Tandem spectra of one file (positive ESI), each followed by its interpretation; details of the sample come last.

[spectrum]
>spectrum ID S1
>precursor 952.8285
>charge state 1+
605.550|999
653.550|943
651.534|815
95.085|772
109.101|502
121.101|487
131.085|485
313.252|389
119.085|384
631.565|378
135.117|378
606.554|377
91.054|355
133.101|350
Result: The ion is C61H110NO6+. RT = 1674 s.
Assigned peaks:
- 91.054 C7H7+
- 95.085 C7H11+
- 109.101 C8H13+
- 119.085 C9H11+
- 121.101 C9H13+
- 131.085 C10H11+
- 133.101 C10H13+
- 135.117 C10H15+
- 313.252 C22H33O+
- 605.550 C39H73O4+
- 631.565 C41H75O4+
- 651.534 C43H71O4+
- 653.550 C43H73O4+

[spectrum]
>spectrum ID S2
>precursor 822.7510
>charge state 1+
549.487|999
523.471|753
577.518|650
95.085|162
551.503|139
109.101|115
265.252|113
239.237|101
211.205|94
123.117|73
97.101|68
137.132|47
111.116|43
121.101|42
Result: triacylglycerol; TG 48:1; C51H96O6; [M+NH4]+. Only the total of carbons and double bonds is known. RT = 1646 s.
Assigned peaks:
- 95.085 C7H11+
- 97.101 C7H13+
- 109.101 C8H13+
- 111.116 C8H15+
- 121.101 C9H13+
- 123.117 C9H15+
- 137.132 C10H17+
- 211.205 C14H27O+
- 239.237 C16H31O+
- 265.252 C18H33O+
- 523.471 C33H63O4+
- 549.487 C35H65O4+
- 551.503 C35H67O4+
- 577.518 C37H69O4+

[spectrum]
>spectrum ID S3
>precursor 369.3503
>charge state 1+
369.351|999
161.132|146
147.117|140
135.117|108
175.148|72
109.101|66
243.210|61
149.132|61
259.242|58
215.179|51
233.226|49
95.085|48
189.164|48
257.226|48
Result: The ion is C27H45+. RT = 1669 s.
Assigned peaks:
- 95.085 C7H11+
- 109.101 C8H13+
- 135.117 C10H15+
- 147.117 C11H15+
- 149.132 C11H17+
- 161.132 C12H17+
- 175.148 C13H19+
- 189.164 C14H21+
- 215.179 C16H23+
- 233.226 C17H29+
- 243.210 C18H27+
- 257.226 C19H29+
- 259.242 C19H31+
- 369.351 C27H45+ precursor

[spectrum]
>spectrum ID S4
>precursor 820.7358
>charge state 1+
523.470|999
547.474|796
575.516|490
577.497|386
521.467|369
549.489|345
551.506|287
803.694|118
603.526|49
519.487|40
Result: [M+NH4]+ of TG 48:2, C51H94O6 (rule-based lipid annotation). Sum composition; the individual chains are not resolved. RT = 1633 s.
Assigned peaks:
- 523.470 C33H63O4+
- 549.489 C35H65O4+

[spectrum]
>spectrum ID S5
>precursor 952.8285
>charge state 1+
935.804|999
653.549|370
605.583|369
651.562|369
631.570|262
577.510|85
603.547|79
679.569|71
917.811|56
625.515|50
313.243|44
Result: The ion is C61H110NO6+. RT = 1675 s.
Assigned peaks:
- 603.547 C43H71O+
- 605.583 C40H77O3+
- 625.515 C41H69O4+
- 631.570 C44H73NO+•
- 653.549 C43H73O4+
- 935.804 C61H107O6+ (NH3 lost)

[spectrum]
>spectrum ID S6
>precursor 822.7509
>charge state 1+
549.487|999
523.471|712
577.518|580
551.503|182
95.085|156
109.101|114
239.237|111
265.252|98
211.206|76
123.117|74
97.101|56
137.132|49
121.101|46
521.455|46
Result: Level 3: TG 48:1 | C51H96O6 | [M+NH4]+. Only the total of carbons and double bonds is known. RT = 1653 s.
Assigned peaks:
- 95.085 C7H11+
- 97.101 C7H13+
- 109.101 C8H13+
- 121.101 C9H13+
- 123.117 C9H15+
- 137.132 C10H17+
- 211.206 C14H27O+
- 239.237 C16H31O+
- 265.252 C18H33O+
- 521.455 C33H61O4+
- 523.471 C33H63O4+
- 549.487 C35H65O4+
- 551.503 C35H67O4+
- 577.518 C37H69O4+

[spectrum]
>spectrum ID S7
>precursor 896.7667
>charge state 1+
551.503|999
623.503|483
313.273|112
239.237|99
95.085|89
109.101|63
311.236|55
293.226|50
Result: Level 3: TG 54:6 | C57H98O6 | [M+NH4]+. RT = 1637 s.
Assigned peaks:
- 95.085 C7H11+
- 109.101 C8H13+
- 239.237 C16H31O+
- 293.226 C22H29+
- 311.236 C22H31O+
- 313.273 C19H37O3+
- 551.503 C35H67O4+
- 623.503 C41H67O4+

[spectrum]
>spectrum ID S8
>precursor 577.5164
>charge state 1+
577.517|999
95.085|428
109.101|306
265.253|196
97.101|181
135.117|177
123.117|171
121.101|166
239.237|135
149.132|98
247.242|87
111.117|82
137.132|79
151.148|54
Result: The ion is C37H69O4+. RT = 1655 s.
Assigned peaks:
- 95.085 C7H11+
- 97.101 C7H13+
- 109.101 C8H13+
- 111.117 C8H15+
- 121.101 C9H13+
- 123.117 C9H15+
- 135.117 C10H15+
- 137.132 C10H17+
- 149.132 C11H17+
- 151.148 C11H19+
- 239.237 C16H31O+
- 247.242 C18H31+
- 265.253 C18H33O+
- 577.517 C37H69O4+ precursor

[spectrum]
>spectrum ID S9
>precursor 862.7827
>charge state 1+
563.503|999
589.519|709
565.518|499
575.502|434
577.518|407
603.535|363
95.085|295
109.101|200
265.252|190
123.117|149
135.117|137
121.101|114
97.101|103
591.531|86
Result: triacylglycerol; TG 51:2; C54H100O6; [M+NH4]+. Sum composition; the individual chains are not resolved. RT = 1670 s.
Assigned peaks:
- 95.085 C7H11+
- 97.101 C7H13+
- 109.101 C8H13+
- 121.101 C9H13+
- 123.117 C9H15+
- 135.117 C10H15+
- 265.252 C18H33O+
- 563.503 C36H67O4+
- 565.518 C36H69O4+
- 575.502 C37H67O4+
- 577.518 C37H69O4+
- 589.519 C38H69O4+
- 603.535 C39H71O4+

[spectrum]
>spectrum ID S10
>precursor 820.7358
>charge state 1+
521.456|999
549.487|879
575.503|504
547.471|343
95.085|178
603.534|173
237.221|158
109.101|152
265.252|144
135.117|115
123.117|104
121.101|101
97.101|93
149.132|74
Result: [M+NH4]+ of TG 48:2, C51H94O6 (rule-based lipid annotation). Only the total of carbons and double bonds is known. RT = 1616 s.
Assigned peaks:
- 95.085 C7H11+
- 97.101 C7H13+
- 109.101 C8H13+
- 121.101 C9H13+
- 123.117 C9H15+
- 135.117 C10H15+
- 149.132 C11H17+
- 237.221 C16H29O+
- 265.252 C18H33O+
- 521.456 C33H61O4+
- 547.471 C35H63O4+
- 549.487 C35H65O4+
- 575.503 C37H67O4+
- 603.534 C39H71O4+

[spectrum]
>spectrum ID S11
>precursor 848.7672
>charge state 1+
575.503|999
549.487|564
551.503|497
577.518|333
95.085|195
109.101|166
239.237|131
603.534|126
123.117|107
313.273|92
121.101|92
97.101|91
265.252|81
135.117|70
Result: Level 3: TG 50:2 | C53H98O6 | [M+NH4]+. Only the total of carbons and double bonds is known. RT = 1670 s.
Assigned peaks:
- 95.085 C7H11+
- 97.101 C7H13+
- 109.101 C8H13+
- 121.101 C9H13+
- 123.117 C9H15+
- 135.117 C10H15+
- 239.237 C16H31O+
- 265.252 C18H33O+
- 313.273 C19H37O3+
- 549.487 C35H65O4+
- 551.503 C35H67O4+
- 575.503 C37H67O4+
- 577.518 C37H69O4+
- 603.534 C39H71O4+

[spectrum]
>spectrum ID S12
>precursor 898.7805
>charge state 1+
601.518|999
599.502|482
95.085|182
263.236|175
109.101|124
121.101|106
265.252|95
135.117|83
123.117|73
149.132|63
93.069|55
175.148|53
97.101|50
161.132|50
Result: Level 3: TG 54:5 | C57H100O6 | [M+NH4]+. Sum composition; the individual chains are not resolved. RT = 1626 s.
Assigned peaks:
- 93.069 C7H9+
- 95.085 C7H11+
- 97.101 C7H13+
- 109.101 C8H13+
- 121.101 C9H13+
- 123.117 C9H15+
- 135.117 C10H15+
- 149.132 C11H17+
- 161.132 C12H17+
- 175.148 C13H19+
- 263.236 C18H31O+
- 265.252 C18H33O+
- 599.502 C39H67O4+
- 601.518 C39H69O4+

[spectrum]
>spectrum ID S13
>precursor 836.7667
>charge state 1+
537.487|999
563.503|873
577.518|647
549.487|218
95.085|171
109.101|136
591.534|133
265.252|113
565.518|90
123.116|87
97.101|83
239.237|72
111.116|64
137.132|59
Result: triacylglycerol; TG 49:1; C52H98O6; [M+NH4]+. Only the total of carbons and double bonds is known. RT = 1659 s.
Assigned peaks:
- 95.085 C7H11+
- 97.101 C7H13+
- 109.101 C8H13+
- 111.116 C8H15+
- 123.116 C9H15+
- 137.132 C10H17+
- 239.237 C16H31O+
- 265.252 C18H33O+
- 537.487 C34H65O4+
- 549.487 C35H65O4+
- 563.503 C36H67O4+
- 565.518 C36H69O4+
- 577.518 C37H69O4+
- 591.534 C38H71O4+

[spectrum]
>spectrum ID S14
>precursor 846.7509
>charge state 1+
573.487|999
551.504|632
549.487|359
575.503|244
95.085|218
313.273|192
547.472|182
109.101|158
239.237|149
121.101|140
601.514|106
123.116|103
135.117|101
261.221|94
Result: triacylglycerol; TG 50:3; C53H96O6; [M+NH4]+. Sum composition; the individual chains are not resolved. RT = 1635 s.
Assigned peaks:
- 95.085 C7H11+
- 109.101 C8H13+
- 121.101 C9H13+
- 123.116 C9H15+
- 135.117 C10H15+
- 239.237 C16H31O+
- 261.221 C18H29O+
- 313.273 C19H37O3+
- 547.472 C35H63O4+
- 549.487 C35H65O4+
- 551.504 C35H67O4+
- 573.487 C37H65O4+
- 575.503 C37H67O4+

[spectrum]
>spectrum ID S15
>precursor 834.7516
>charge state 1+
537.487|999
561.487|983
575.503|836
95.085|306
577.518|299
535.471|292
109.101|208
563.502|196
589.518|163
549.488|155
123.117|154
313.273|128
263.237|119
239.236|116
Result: Level 3: TG 49:2 | C52H96O6 | [M+NH4]+. RT = 1643 s.
Assigned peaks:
- 95.085 C7H11+
- 109.101 C8H13+
- 123.117 C9H15+
- 239.236 C16H31O+
- 263.237 C18H31O+
- 313.273 C19H37O3+
- 535.471 C34H63O4+
- 537.487 C34H65O4+
- 549.488 C35H65O4+
- 561.487 C36H65O4+
- 563.502 C36H67O4+
- 575.503 C37H67O4+
- 577.518 C37H69O4+
- 589.518 C38H69O4+

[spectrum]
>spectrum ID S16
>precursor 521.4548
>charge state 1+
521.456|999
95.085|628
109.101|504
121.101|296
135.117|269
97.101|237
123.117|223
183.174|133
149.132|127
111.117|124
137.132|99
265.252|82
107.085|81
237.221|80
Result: The ion is C33H61O4+. Likely class: Glycerolipids. Co-elutes with S10, which gives this ion as a fragment: possibly formed in the source. RT = 1620 s.
Assigned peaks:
- 95.085 C7H11+
- 97.101 C7H13+
- 107.085 C8H11+
- 109.101 C8H13+
- 111.117 C8H15+
- 121.101 C9H13+
- 123.117 C9H15+
- 135.117 C10H15+
- 137.132 C10H17+
- 149.132 C11H17+
- 183.174 C12H23O+
- 237.221 C16H29O+
- 265.252 C18H33O+
- 521.456 C33H61O4+ precursor

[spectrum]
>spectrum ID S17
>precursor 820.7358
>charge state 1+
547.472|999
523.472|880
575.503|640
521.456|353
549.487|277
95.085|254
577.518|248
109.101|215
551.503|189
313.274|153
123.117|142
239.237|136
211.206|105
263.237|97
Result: [M+NH4]+ of TG 48:2, C51H94O6 (rule-based lipid annotation). RT = 1633 s.
Assigned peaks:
- 95.085 C7H11+
- 109.101 C8H13+
- 123.117 C9H15+
- 211.206 C14H27O+
- 239.237 C16H31O+
- 263.237 C18H31O+
- 313.274 C19H37O3+
- 521.456 C33H61O4+
- 523.472 C33H63O4+
- 547.472 C35H63O4+
- 549.487 C35H65O4+
- 551.503 C35H67O4+
- 575.503 C37H67O4+
- 577.518 C37H69O4+

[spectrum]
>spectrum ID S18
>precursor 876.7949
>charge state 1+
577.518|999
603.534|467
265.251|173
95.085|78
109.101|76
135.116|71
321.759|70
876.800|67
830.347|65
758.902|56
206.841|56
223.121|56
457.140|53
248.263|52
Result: triacylglycerol; TG 52:2; C55H102O6; [M+NH4]+. RT = 1673 s.
Assigned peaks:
- 95.085 C7H11+
- 109.101 C8H13+
- 135.116 C10H15+
- 265.251 C18H33O+
- 577.518 C37H69O4+
- 603.534 C39H71O4+
- 876.800 C55H106NO6+ precursor

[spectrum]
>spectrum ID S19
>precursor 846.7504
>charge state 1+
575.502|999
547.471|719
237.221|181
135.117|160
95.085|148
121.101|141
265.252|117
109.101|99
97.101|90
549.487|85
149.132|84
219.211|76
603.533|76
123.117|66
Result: [M+NH4]+ of TG 50:3, C53H96O6 (rule-based lipid annotation). RT = 1618 s.
Assigned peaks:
- 95.085 C7H11+
- 97.101 C7H13+
- 109.101 C8H13+
- 121.101 C9H13+
- 123.117 C9H15+
- 135.117 C10H15+
- 149.132 C11H17+
- 219.211 C16H27+
- 237.221 C16H29O+
- 265.252 C18H33O+
- 547.471 C35H63O4+
- 549.487 C35H65O4+
- 575.502 C37H67O4+
- 603.533 C39H71O4+

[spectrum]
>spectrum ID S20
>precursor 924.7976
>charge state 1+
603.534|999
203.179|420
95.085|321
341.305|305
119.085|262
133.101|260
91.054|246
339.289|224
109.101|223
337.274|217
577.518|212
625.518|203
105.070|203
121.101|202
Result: Level 3: TG 56:6 | C59H102O6 | [M+NH4]+. Only the total of carbons and double bonds is known. RT = 1651 s.
Assigned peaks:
- 91.054 C7H7+
- 95.085 C7H11+
- 105.070 C8H9+
- 109.101 C8H13+
- 119.085 C9H11+
- 121.101 C9H13+
- 133.101 C10H13+
- 203.179 C15H23+
- 337.274 C21H37O3+
- 339.289 C21H39O3+
- 341.305 C21H41O3+
- 577.518 C37H69O4+
- 603.534 C39H71O4+
- 625.518 C41H69O4+

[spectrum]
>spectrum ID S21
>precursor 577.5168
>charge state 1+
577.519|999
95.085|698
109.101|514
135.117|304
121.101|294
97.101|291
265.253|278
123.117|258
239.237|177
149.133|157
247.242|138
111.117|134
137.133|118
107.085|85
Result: The ion is C37H69O4+. RT = 1676 s.
Assigned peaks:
- 95.085 C7H11+
- 97.101 C7H13+
- 107.085 C8H11+
- 109.101 C8H13+
- 111.117 C8H15+
- 121.101 C9H13+
- 123.117 C9H15+
- 135.117 C10H15+
- 137.133 C10H17+
- 149.133 C11H17+
- 239.237 C16H31O+
- 247.242 C18H31+
- 265.253 C18H33O+
- 577.519 C37H69O4+ precursor

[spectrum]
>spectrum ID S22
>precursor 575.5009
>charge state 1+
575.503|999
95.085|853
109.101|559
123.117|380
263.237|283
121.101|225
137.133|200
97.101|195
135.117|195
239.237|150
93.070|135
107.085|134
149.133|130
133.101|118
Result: The ion is C37H67O4+. Likely class: Glycerolipids. RT = 1628 s.
Assigned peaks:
- 93.070 C7H9+
- 95.085 C7H11+
- 97.101 C7H13+
- 107.085 C8H11+
- 109.101 C8H13+
- 121.101 C9H13+
- 123.117 C9H15+
- 133.101 C10H13+
- 135.117 C10H15+
- 137.133 C10H17+
- 149.133 C11H17+
- 239.237 C16H31O+
- 263.237 C18H31O+
- 575.503 C37H67O4+ precursor

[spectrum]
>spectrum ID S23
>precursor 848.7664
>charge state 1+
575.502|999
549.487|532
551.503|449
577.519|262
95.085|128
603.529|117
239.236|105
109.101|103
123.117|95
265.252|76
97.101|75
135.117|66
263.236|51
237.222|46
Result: triacylglycerol; TG 50:2; C53H98O6; [M+NH4]+. RT = 1653 s.
Assigned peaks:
- 95.085 C7H11+
- 97.101 C7H13+
- 109.101 C8H13+
- 123.117 C9H15+
- 135.117 C10H15+
- 237.222 C16H29O+
- 239.236 C16H31O+
- 263.236 C18H31O+
- 265.252 C18H33O+
- 549.487 C35H65O4+
- 551.503 C35H67O4+
- 575.502 C37H67O4+
- 577.519 C37H69O4+

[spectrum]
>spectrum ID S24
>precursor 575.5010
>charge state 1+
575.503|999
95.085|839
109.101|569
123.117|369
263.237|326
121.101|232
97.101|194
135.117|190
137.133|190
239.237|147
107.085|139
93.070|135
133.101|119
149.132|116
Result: The ion is C37H67O4+. RT = 1660 s.
Assigned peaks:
- 93.070 C7H9+
- 95.085 C7H11+
- 97.101 C7H13+
- 107.085 C8H11+
- 109.101 C8H13+
- 121.101 C9H13+
- 123.117 C9H15+
- 133.101 C10H13+
- 135.117 C10H15+
- 137.133 C10H17+
- 149.132 C11H17+
- 239.237 C16H31O+
- 263.237 C18H31O+
- 575.503 C37H67O4+ precursor

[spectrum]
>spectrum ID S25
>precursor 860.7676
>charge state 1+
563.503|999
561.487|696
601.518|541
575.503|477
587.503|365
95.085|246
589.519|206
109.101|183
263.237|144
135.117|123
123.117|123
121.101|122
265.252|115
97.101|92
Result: Lipid: TG 51:3 (C54H98O6, [M+NH4]+). RT = 1636 s.
Assigned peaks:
- 95.085 C7H11+
- 97.101 C7H13+
- 109.101 C8H13+
- 121.101 C9H13+
- 123.117 C9H15+
- 135.117 C10H15+
- 263.237 C18H31O+
- 265.252 C18H33O+
- 561.487 C36H65O4+
- 563.503 C36H67O4+
- 575.503 C37H67O4+
- 587.503 C38H67O4+
- 589.519 C38H69O4+
- 601.518 C39H69O4+

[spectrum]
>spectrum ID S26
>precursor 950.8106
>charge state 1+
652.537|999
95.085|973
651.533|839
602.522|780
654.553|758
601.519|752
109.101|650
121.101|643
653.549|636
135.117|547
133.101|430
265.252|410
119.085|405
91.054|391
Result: Lipid: TG 58:7 (C61H104O6, [M+NH4]+). Sum composition; the individual chains are not resolved. RT = 1641 s.
Assigned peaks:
- 91.054 C7H7+
- 95.085 C7H11+
- 109.101 C8H13+
- 119.085 C9H11+
- 121.101 C9H13+
- 133.101 C10H13+
- 135.117 C10H15+
- 265.252 C18H33O+
- 601.519 C39H69O4+
- 651.533 C43H71O4+
- 653.549 C43H73O4+

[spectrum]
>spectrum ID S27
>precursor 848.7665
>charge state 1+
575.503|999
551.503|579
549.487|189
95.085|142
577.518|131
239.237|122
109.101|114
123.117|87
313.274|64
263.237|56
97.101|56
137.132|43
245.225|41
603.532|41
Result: Lipid: TG 50:2 (C53H98O6, [M+NH4]+). Sum composition; the individual chains are not resolved. RT = 1661 s.
Assigned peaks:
- 95.085 C7H11+
- 97.101 C7H13+
- 109.101 C8H13+
- 123.117 C9H15+
- 137.132 C10H17+
- 239.237 C16H31O+
- 245.225 C18H29+
- 263.237 C18H31O+
- 313.274 C19H37O3+
- 549.487 C35H65O4+
- 551.503 C35H67O4+
- 575.503 C37H67O4+
- 577.518 C37H69O4+
- 603.532 C39H71O4+

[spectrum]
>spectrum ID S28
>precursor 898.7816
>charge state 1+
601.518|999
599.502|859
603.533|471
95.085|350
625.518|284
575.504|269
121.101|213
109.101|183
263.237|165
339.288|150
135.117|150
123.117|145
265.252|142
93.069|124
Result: Level 3: TG 54:5 | C57H100O6 | [M+NH4]+. Sum composition; the individual chains are not resolved. RT = 1634 s.
Assigned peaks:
- 93.069 C7H9+
- 95.085 C7H11+
- 109.101 C8H13+
- 121.101 C9H13+
- 123.117 C9H15+
- 135.117 C10H15+
- 263.237 C18H31O+
- 265.252 C18H33O+
- 339.288 C21H39O3+
- 575.504 C37H67O4+
- 599.502 C39H67O4+
- 601.518 C39H69O4+
- 603.533 C39H71O4+
- 625.518 C41H69O4+

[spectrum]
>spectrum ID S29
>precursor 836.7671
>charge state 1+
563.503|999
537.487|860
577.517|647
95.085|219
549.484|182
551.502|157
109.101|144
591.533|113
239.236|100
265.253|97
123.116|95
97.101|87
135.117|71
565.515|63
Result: Lipid: TG 49:1 (C52H98O6, [M+NH4]+). RT = 1668 s.
Assigned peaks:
- 95.085 C7H11+
- 97.101 C7H13+
- 109.101 C8H13+
- 123.116 C9H15+
- 135.117 C10H15+
- 239.236 C16H31O+
- 265.253 C18H33O+
- 537.487 C34H65O4+
- 549.484 C35H65O4+
- 551.502 C35H67O4+
- 563.503 C36H67O4+
- 577.517 C37H69O4+
- 591.533 C38H71O4+

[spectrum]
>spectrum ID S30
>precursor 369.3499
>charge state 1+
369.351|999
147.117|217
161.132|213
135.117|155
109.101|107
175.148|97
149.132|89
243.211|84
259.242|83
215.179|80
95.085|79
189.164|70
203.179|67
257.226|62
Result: The ion is C27H45+. Likely class: Steroids and steroid derivatives. RT = 1662 s.
Assigned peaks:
- 95.085 C7H11+
- 109.101 C8H13+
- 135.117 C10H15+
- 147.117 C11H15+
- 149.132 C11H17+
- 161.132 C12H17+
- 175.148 C13H19+
- 189.164 C14H21+
- 203.179 C15H23+
- 215.179 C16H23+
- 243.211 C18H27+
- 257.226 C19H29+
- 259.242 C19H31+
- 369.351 C27H45+ precursor

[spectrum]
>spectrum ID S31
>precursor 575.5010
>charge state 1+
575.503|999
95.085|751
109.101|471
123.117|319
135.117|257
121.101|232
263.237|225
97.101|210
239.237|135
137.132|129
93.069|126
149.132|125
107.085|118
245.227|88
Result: The ion is C37H67O4+. RT = 1652 s.
Assigned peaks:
- 93.069 C7H9+
- 95.085 C7H11+
- 97.101 C7H13+
- 107.085 C8H11+
- 109.101 C8H13+
- 121.101 C9H13+
- 123.117 C9H15+
- 135.117 C10H15+
- 137.132 C10H17+
- 149.132 C11H17+
- 239.237 C16H31O+
- 245.227 C18H29+
- 263.237 C18H31O+
- 575.503 C37H67O4+ precursor

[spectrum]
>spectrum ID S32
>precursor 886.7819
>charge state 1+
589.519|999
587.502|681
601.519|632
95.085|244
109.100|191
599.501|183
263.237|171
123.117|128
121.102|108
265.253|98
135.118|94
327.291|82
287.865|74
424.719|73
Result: Level 3: TG 53:4 | C56H100O6 | [M+NH4]+. RT = 1639 s.
Assigned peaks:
- 95.085 C7H11+
- 109.100 C8H13+
- 121.102 C9H13+
- 123.117 C9H15+
- 263.237 C18H31O+
- 265.253 C18H33O+
- 587.502 C38H67O4+
- 589.519 C38H69O4+
- 599.501 C39H67O4+
- 601.519 C39H69O4+

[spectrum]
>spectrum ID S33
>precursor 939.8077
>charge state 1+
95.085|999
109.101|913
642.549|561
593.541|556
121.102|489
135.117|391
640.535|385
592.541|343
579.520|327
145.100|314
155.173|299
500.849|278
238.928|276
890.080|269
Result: The ion is C59H107N2O6+. Another ion of the same compound would help confirm this. RT = 1645 s.
Assigned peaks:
- 95.085 C7H11+
- 109.101 C8H13+
- 121.102 C9H13+
- 135.117 C10H15+
- 145.100 C11H13+
- 593.541 C40H69N2O+

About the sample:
Organism: Homo sapiens
Method: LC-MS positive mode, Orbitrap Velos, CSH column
Material: plasma
Extract: modified Folch chloroform/methanol
Title: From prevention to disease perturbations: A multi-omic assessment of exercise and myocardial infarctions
